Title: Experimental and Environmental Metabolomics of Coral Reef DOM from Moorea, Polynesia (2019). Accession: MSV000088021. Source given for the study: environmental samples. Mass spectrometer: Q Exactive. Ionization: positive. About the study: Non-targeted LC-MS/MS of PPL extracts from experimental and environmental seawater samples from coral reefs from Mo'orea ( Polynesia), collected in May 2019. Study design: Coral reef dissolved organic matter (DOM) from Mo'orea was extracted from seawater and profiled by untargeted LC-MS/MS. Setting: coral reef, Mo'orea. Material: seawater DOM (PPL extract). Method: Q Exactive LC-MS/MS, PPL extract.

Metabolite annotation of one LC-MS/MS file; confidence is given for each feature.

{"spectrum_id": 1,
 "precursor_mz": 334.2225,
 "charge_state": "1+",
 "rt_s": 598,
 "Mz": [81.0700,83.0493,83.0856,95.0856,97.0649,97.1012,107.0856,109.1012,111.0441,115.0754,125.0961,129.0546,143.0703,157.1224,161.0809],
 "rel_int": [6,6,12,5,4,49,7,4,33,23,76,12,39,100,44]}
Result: C16H32NO6+; most likely C16H28O6 as [M+NH4]+. No structure assigned. (p = 0.98).
Fragment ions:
m/z 161.0809 C7H13O4+
m/z 157.1224 C9H17O2+
m/z 143.0703 C7H11O3+
m/z 129.0546 C6H9O3+
m/z 125.0961 C8H13O+
m/z 115.0754 C6H11O2+
m/z 111.0441 C6H7O2+
m/z 109.1012 C8H13+
m/z 107.0856 C8H11+
m/z 97.1012 C7H13+
m/z 97.0649 C6H9O+
m/z 95.0856 C7H11+
m/z 83.0856 C6H11+
m/z 83.0493 C5H7O+
m/z 81.0700 C6H9+

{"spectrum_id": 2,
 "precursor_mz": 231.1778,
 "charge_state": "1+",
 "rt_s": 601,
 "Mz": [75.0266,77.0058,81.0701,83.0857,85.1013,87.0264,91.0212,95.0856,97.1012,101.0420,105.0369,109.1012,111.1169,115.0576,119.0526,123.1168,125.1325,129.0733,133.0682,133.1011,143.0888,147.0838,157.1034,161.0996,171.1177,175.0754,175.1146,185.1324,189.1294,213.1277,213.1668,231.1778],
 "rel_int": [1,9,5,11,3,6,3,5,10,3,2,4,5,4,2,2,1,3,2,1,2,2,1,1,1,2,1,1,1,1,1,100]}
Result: C13H27OS+; most likely C13H26OS as [M+H]+. No structure assigned. (p = 0.96).
Fragment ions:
m/z 231.1778 C13H27OS+ (precursor)
m/z 213.1668 C13H25S+
m/z 175.1146 C9H19OS+
m/z 161.0996 C8H17OS+
m/z 147.0838 C7H15OS+
m/z 143.0888 C8H15S+
m/z 133.0682 C6H13OS+
m/z 129.0733 C7H13S+
m/z 125.1325 C9H17+
m/z 123.1168 C9H15+
m/z 119.0526 C5H11OS+
m/z 115.0576 C6H11S+
m/z 111.1169 C8H15+
m/z 109.1012 C8H13+
m/z 105.0369 C4H9OS+
m/z 101.0420 C5H9S+
m/z 97.1012 C7H13+
m/z 95.0856 C7H11+
m/z 91.0212 C3H7OS+
m/z 87.0264 C4H7S+
m/z 85.1013 C6H13+
m/z 83.0857 C6H11+
m/z 81.0701 C6H9+
m/z 77.0058 C2H5OS+
m/z 75.0266 C3H7S+

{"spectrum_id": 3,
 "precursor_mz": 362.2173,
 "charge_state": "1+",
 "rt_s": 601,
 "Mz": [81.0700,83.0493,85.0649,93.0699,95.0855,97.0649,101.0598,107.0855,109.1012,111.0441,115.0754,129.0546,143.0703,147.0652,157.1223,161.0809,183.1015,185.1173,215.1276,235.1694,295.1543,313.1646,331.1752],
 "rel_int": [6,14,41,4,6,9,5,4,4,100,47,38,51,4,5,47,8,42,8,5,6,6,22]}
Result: The ion is C17H32NO7+. (p = 0.92).
Fragment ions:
m/z 331.1752 C16H27O7+
m/z 313.1646 C16H25O6+
m/z 295.1543 C16H23O5+
m/z 235.1694 C15H23O2+
m/z 215.1276 C11H19O4+
m/z 185.1173 C10H17O3+
m/z 183.1015 C10H15O3+
m/z 161.0809 C7H13O4+
m/z 157.1223 C9H17O2+
m/z 147.0652 C6H11O4+
m/z 143.0703 C7H11O3+
m/z 129.0546 C6H9O3+
m/z 115.0754 C6H11O2+
m/z 111.0441 C6H7O2+
m/z 109.1012 C8H13+
m/z 107.0855 C8H11+
m/z 101.0598 C5H9O2+
m/z 97.0649 C6H9O+
m/z 95.0855 C7H11+
m/z 93.0699 C7H9+
m/z 85.0649 C5H9O+
m/z 83.0493 C5H7O+
m/z 81.0700 C6H9+
